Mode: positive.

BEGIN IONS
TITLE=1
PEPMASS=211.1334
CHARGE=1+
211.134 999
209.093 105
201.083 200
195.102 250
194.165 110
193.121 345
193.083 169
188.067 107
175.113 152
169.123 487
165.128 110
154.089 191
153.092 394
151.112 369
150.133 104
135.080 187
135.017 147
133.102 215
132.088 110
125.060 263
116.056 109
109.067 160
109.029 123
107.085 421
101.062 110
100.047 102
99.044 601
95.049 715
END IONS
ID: Level 4: C12H19O3+. Eluted at 168 s.
Peak formulas, by exact mass: 95.049 C6H7O+; 99.044 C5H7O2+; 107.085 C8H11+; 109.029 C6H5O2+; 125.060 C7H9O2+; 133.102 C10H13+; 135.080 C9H11O+; 151.112 C10H15O+; 153.092 C9H13O2+; 165.128 C11H17O+; 169.123 C10H17O2+; 175.113 C12H15O+; 193.121 C12H17O2+; 195.102 C11H15O3+; 211.134 C12H19O3+ precursor

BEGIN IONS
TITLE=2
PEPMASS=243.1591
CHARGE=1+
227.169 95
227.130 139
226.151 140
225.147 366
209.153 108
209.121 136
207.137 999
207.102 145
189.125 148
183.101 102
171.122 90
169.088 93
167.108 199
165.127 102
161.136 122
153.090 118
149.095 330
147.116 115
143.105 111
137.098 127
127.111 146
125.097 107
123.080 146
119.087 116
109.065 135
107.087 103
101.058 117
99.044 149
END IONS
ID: Ion C13H23O4+, likely [M+H]+ of C13H22O4; structure open. Estimated probability 0.93. Eluted at 168 s.
Peak formulas, by exact mass: 99.044 C5H7O2+; 109.065 C7H9O+; 123.080 C8H11O+; 125.097 C8H13O+; 127.111 C8H15O+; 147.116 C11H15+; 153.090 C9H13O2+; 165.127 C11H17O+; 167.108 C10H15O2+; 183.101 C10H15O3+; 207.137 C13H19O2+; 225.147 C13H21O3+

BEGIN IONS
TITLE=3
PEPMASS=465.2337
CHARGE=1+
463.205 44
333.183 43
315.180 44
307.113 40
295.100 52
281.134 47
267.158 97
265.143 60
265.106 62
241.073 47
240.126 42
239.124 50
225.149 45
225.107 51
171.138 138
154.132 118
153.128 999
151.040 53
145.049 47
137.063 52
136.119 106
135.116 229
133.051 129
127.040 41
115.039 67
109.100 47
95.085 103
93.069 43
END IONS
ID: Composition C21H37O11+; not identified further. Estimated probability 1.00. Eluted at 174 s.
Peak formulas, by exact mass: 93.069 C7H9+; 95.085 C7H11+; 115.039 C5H7O3+; 135.116 C10H15+; 145.049 C6H9O4+; 151.040 C8H7O3+; 153.128 C10H17O+; 171.138 C10H19O2+; 225.149 C13H21O3+; 267.158 C15H23O4+; 315.180 C16H27O6+

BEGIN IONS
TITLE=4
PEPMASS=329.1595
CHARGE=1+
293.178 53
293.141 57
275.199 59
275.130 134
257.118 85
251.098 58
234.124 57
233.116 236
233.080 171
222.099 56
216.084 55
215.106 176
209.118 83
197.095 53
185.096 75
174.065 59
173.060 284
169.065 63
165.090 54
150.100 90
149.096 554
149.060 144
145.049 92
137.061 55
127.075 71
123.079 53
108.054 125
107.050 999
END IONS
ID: Ion C16H25O7+, likely [M+H]+ of C16H24O7; structure open. Estimated probability 0.95. Eluted at 175 s.
Peak formulas, by exact mass: 107.050 C7H7O+; 127.075 C7H11O2+; 145.049 C6H9O4+; 149.060 C9H9O2+; 149.096 C10H13O+; 165.090 C10H13O2+; 169.065 C12H9O+; 173.060 C11H9O2+; 185.096 C13H13O+; 197.095 C14H13O+; 209.118 C12H17O3+; 215.106 C14H15O2+; 233.080 C13H13O4+; 233.116 C14H17O3+; 257.118 C16H17O3+
Ranked candidates for C16H24O7 [M+H]+: Rhododendrin, CC(CCc1ccc(O)cc1)OC1OC(CO)C(O)C(O)C1O (24%); CC(O)CCc1ccc(OC2OC(CO)C(O)C(O)C2O)cc1 (3%); not listed (73%)

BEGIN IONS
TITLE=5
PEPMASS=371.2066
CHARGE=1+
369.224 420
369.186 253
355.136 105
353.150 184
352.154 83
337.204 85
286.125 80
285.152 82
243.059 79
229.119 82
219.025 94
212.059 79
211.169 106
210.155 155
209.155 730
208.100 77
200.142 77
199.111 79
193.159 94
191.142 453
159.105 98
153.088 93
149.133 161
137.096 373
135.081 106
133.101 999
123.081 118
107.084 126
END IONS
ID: Composition C19H31O7+; not identified further. Estimated probability 0.96. Eluted at 178 s.
Peak formulas, by exact mass: 123.081 C8H11O+; 133.101 C10H13+; 135.081 C9H11O+; 137.096 C9H13O+; 149.133 C11H17+; 191.142 C13H19O+; 193.159 C13H21O+; 199.111 C14H15O+; 209.155 C13H21O2+; 211.169 C13H23O2+

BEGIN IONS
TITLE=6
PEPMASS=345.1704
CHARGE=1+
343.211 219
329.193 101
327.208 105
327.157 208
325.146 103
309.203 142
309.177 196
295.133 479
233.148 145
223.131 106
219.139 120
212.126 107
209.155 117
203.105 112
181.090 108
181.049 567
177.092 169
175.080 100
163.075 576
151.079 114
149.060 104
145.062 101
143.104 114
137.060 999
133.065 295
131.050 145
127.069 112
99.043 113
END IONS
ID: Composition C20H25O5+; not identified further. Estimated probability 1.00. Eluted at 200 s.
Peak formulas, by exact mass: 131.050 C9H7O+; 133.065 C9H9O+; 137.060 C8H9O2+; 149.060 C9H9O2+; 163.075 C10H11O2+; 177.092 C11H13O2+; 181.049 C9H9O4+; 209.155 C13H21O2+; 219.139 C14H19O2+; 295.133 C19H19O3+
Ranked candidates: Secoisolariciresinol, COc1cc(CC(CO)C(CO)Cc2ccc(O)c(OC)c2)ccc1O as [M+H-H2O]+ (24%); 3,4-Divanillyltetrahydrofuran, COc1cc(CC2COCC2Cc2ccc(O)c(OC)c2)ccc1O as [M+H]+ (9%); not listed (67%)

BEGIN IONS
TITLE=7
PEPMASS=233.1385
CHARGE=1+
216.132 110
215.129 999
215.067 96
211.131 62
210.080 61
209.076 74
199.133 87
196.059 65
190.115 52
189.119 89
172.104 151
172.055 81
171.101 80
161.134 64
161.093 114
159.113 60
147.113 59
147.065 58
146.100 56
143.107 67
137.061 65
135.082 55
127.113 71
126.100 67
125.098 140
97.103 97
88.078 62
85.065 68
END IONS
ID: Composition C11H21O5+; not identified further. Estimated probability 0.96. Eluted at 212 s.
Peak formulas, by exact mass: 85.065 C5H9O+; 143.107 C8H15O2+; 147.065 C6H11O4+; 171.101 C9H15O3+; 215.129 C11H19O4+

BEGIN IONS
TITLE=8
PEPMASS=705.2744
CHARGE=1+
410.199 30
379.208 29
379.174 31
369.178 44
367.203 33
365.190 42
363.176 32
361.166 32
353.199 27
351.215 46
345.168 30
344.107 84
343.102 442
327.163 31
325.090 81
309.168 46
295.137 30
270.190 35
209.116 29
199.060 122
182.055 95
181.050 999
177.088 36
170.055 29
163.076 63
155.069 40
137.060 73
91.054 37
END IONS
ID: Ion C35H45O15+, likely [M+H]+ of C35H44O15; structure open. Likely class: Lignan glycosides. Estimated probability 0.95. Eluted at 224 s.
Peak formulas, by exact mass: 137.060 C8H9O2+; 163.076 C10H11O2+; 181.050 C9H9O4+; 199.060 C9H11O5+; 309.168 C17H25O5+; 343.102 C15H19O9+; 351.215 C20H31O5+; 365.190 C27H25O+; 369.178 C15H29O10+
Ranked candidates for C35H44O15 [M+H]+: COc1cc(CC(CO)C(CO)Cc2ccc(OC3OC(COC(=O)c4cc(OC)c(O)c(OC)c4)C(O)C(O)C3O)c(OC)c2)ccc1O (in silico) (16%); not listed (84%)

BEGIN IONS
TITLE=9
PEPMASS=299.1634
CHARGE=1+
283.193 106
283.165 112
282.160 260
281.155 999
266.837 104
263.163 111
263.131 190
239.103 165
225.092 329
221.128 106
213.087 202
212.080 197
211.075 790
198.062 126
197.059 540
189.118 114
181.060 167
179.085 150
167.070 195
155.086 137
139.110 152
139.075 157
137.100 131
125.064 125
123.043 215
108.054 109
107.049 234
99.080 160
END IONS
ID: Best ion formula, uncertain: C19H23O3+. Estimated probability 0.60. Eluted at 232 s.
Peak formulas, by exact mass: 99.080 C6H11O+; 107.049 C7H7O+; 139.075 C8H11O2+; 155.086 C12H11+; 167.070 C9H11O3+; 179.085 C14H11+; 197.059 C13H9O2+; 211.075 C14H11O2+; 225.092 C15H13O2+; 281.155 C19H21O2+

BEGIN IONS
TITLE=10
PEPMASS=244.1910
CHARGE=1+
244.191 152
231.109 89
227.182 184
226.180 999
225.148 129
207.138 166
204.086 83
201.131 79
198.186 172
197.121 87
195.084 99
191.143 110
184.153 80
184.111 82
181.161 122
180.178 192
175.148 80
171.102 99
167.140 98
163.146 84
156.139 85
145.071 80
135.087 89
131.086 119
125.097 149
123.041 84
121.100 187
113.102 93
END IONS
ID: Ion C13H26NO3+, likely [M+H]+ of C13H25NO3; structure open. Estimated probability 0.92. Eluted at 261 s.
Peak formulas, by exact mass: 125.097 C8H13O+; 131.086 C10H11+; 156.139 C9H18NO+; 171.102 C9H15O3+; 191.143 C13H19O+; 198.186 C12H24NO+; 226.180 C13H24NO2+; 244.191 C13H26NO3+ precursor
Ranked candidates for C13H25NO3 [M+H]+: N-Undecanoylglycine, CCCCCCCCCCC(=O)NCC(=O)O (43%); not listed (57%)

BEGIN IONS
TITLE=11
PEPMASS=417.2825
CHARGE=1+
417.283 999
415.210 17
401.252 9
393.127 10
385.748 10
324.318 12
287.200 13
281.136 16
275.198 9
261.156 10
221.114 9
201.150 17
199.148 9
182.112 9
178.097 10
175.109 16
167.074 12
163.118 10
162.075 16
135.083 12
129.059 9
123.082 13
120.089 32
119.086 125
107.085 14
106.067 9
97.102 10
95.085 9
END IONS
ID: Ion C20H42NaO7+, likely [M+Na]+ of C20H42O7; structure open. Likely class: Organooxygen compounds. This ion alone may not settle the call. Estimated probability 0.91. Eluted at 332 s.
Peak formulas, by exact mass: 95.085 C7H11+; 97.102 C7H13+; 107.085 C8H11+; 119.086 C9H11+; 199.148 C15H19+; 201.150 C11H21O3+; 401.252 C19H38NaO7+; 417.283 C20H42NaO7+ precursor

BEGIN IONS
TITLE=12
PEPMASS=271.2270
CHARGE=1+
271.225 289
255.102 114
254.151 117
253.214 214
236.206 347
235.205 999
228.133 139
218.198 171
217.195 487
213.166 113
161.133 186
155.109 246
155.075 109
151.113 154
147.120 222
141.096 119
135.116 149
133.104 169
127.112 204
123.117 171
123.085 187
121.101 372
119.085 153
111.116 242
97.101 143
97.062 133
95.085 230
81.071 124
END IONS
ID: Composition C16H31O3+; not identified further. Estimated probability 0.98. Eluted at 347 s.
Peak formulas, by exact mass: 81.071 C6H9+; 95.085 C7H11+; 97.101 C7H13+; 119.085 C9H11+; 121.101 C9H13+; 123.117 C9H15+; 127.112 C8H15O+; 135.116 C10H15+; 217.195 C16H25+; 235.205 C16H27O+; 271.225 C16H31O3+ precursor

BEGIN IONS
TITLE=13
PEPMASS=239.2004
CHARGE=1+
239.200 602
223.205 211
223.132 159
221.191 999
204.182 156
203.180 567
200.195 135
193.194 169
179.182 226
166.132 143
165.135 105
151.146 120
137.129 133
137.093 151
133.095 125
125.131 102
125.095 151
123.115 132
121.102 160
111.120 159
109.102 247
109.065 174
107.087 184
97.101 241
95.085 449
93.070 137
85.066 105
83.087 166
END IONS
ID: Composition C15H27O2+; not identified further. Estimated probability 0.99. Eluted at 352 s.
Peak formulas, by exact mass: 93.070 C7H9+; 95.085 C7H11+; 97.101 C7H13+; 109.065 C7H9O+; 109.102 C8H13+; 121.102 C9H13+; 193.194 C14H25+; 203.180 C15H23+; 221.191 C15H25O+; 239.200 C15H27O2+ precursor

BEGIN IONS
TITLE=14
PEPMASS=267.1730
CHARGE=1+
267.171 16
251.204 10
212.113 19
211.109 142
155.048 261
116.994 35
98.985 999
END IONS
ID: Best structure, with high confidence: Tributyl phosphate, CCCCOP(=O)(OCCCC)OCCCC (C12H27O4P, [M+H]+). Likely class: Organic phosphoric acids and derivatives. Estimated probability 0.92. Eluted at 360 s.
Peak formulas, by exact mass: 98.985 H4O4P+; 155.048 C4H12O4P+; 211.109 C8H20O4P+ (*OP(=O)(OCCCC)OCCCC); 267.171 C12H28O4P+ precursor
Ranked candidates for C12H27O4P [M+H]+: Tributyl phosphate, CCCCOP(=O)(OCCCC)OCCCC (92%); not listed (8%)

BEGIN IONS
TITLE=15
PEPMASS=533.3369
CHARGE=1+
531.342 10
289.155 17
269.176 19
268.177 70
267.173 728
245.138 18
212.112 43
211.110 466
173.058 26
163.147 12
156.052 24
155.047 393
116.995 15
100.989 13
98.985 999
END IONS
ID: Composition C24H55O8P2+; not identified further. Estimated probability 0.93. Eluted at 362 s.
Peak formulas, by exact mass: 98.985 H4O4P+; 155.047 C4H12O4P+; 211.110 C8H20O4P+

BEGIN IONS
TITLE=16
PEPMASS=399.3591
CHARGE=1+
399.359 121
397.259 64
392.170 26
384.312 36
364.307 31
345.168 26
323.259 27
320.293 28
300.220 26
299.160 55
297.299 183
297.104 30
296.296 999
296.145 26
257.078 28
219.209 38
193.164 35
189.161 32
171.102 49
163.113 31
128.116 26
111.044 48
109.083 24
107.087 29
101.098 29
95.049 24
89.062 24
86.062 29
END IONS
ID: Ion C23H47N2O3+, likely [M+H]+ of C23H46N2O3; structure open. Estimated probability 0.96. Eluted at 365 s.
Peak formulas, by exact mass: 111.044 C6H7O2+; 171.102 C9H15O3+; 296.296 C19H38NO+; 399.359 C23H47N2O3+ precursor
Ranked candidates for C23H46N2O3 [M+H]+: pendecamaine, CCCCCCCCCCCCCCCC(=O)NCCC[N+](C)(C)CC(=O)[O-] (50%); not listed (50%)

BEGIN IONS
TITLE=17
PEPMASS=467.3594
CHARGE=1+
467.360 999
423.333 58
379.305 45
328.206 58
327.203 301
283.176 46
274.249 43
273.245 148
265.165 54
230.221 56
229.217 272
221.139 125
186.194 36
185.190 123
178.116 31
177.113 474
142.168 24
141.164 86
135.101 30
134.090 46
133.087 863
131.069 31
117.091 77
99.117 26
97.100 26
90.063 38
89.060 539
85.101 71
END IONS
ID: Ion C24H51O8+, likely [M+H]+ of C24H50O8; structure open. Likely class: Organooxygen compounds. Estimated probability 0.95. Eluted at 374 s.
Peak formulas, by exact mass: 85.101 C6H13+; 89.060 C4H9O2+; 117.091 C6H13O2+; 133.087 C6H13O3+; 141.164 C10H21+; 177.113 C8H17O4+; 185.190 C12H25O+; 221.139 C10H21O5+; 229.217 C14H29O2+; 265.165 C12H25O6+; 283.176 C12H27O7+; 327.203 C14H31O8+; 379.305 C20H43O6+; 423.333 C22H47O7+; 467.360 C24H51O8+ precursor
Ranked candidates for C24H50O8 [M+H]+: CCCCCCCCCCOCCOCCOCCOCCOCCOCCOCCO (47%); not listed (53%)

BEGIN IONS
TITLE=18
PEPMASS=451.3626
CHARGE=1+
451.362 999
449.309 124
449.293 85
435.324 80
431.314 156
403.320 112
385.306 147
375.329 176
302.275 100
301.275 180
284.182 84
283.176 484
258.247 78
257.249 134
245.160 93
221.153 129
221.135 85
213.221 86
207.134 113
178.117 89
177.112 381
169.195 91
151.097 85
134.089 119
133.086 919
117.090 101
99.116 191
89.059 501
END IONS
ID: Ion C24H51O7+, likely [M+H]+ of C24H50O7; structure open. Likely class: Organooxygen compounds. Estimated probability 0.91. Eluted at 416 s.
Peak formulas, by exact mass: 117.090 C6H13O2+; 151.097 C6H15O4+; 169.195 C12H25+; 213.221 C14H29O+; 221.153 C14H21O2+; 257.249 C16H33O2+; 283.176 C12H27O7+; 301.275 C18H37O3+; 451.362 C24H51O7+ precursor
Ranked candidates for C24H50O7 [M+H]+: Hexaethylene glycol monododecyl ether, CCCCCCCCCCCCOCCOCCOCCOCCOCCOCCO (46%); not listed (54%)

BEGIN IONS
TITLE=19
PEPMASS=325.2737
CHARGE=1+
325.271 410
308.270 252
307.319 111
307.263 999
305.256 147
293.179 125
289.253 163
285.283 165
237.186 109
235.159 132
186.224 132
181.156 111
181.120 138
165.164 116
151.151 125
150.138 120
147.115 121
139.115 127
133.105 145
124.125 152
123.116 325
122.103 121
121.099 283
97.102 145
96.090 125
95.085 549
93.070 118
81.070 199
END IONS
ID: Composition C20H37O3+; not identified further. Estimated probability 0.97. Eluted at 433 s.
Peak formulas, by exact mass: 81.070 C6H9+; 93.070 C7H9+; 95.085 C7H11+; 97.102 C7H13+; 123.116 C9H15+; 165.164 C12H21+; 237.186 C15H25O2+; 289.253 C20H33O+; 307.263 C20H35O2+; 325.271 C20H37O3+ precursor

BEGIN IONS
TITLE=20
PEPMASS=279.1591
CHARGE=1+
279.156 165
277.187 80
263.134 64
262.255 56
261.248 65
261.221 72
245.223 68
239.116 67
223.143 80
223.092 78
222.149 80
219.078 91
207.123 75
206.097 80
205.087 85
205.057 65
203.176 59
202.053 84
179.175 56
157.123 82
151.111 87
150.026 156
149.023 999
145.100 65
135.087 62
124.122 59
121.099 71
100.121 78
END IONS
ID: Ion C16H23O4+, likely [M+H]+ of C16H22O4; structure open. Estimated probability 0.94. Eluted at 440 s.
Peak formulas, by exact mass: 149.023 C8H5O3+; 151.111 C10H15O+; 157.123 C9H17O2+; 205.087 C12H13O3+; 279.156 C16H23O4+ precursor
Ranked candidates for C16H22O4 [M+H]+: Dibutyl phthalate, CCCCOC(=O)c1ccccc1C(=O)OCCCC (24%); Butyl isobutyl phthalate, CCCCOC(=O)c1ccccc1C(=O)OCC(C)C (8%); not listed (68%)

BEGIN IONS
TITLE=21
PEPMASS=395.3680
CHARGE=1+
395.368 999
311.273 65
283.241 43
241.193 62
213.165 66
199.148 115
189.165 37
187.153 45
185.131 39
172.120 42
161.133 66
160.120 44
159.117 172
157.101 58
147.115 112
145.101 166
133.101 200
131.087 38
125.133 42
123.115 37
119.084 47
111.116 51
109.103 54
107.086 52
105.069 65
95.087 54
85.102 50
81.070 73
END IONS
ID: Composition C29H47+; not identified further. Likely class: Steroids and steroid derivatives. Estimated probability 0.94. Eluted at 528 s.
Peak formulas, by exact mass: 81.070 C6H9+; 85.102 C6H13+; 107.086 C8H11+; 111.116 C8H15+; 125.133 C9H17+; 133.101 C10H13+; 145.101 C11H13+; 157.101 C12H13+; 159.117 C12H15+; 161.133 C12H17+; 189.165 C14H21+; 199.148 C15H19+; 283.241 C21H31+; 311.273 C23H35+; 395.368 C29H47+ precursor
Ranked candidates for C29H46 [M+H]+: CCC(C=CC(C)C1CCC2C3CC=C4CC=CCC4(C)C3CCC12C)C(C)C (10%); not listed (90%)

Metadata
Listed for the study as a whole: Homo sapiens, environmental samples
Acquired on: maXis
Preparation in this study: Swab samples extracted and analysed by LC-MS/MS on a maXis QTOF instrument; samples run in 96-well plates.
Material: house wall surface
Data set: Amazon skin and environmental samples
Accession: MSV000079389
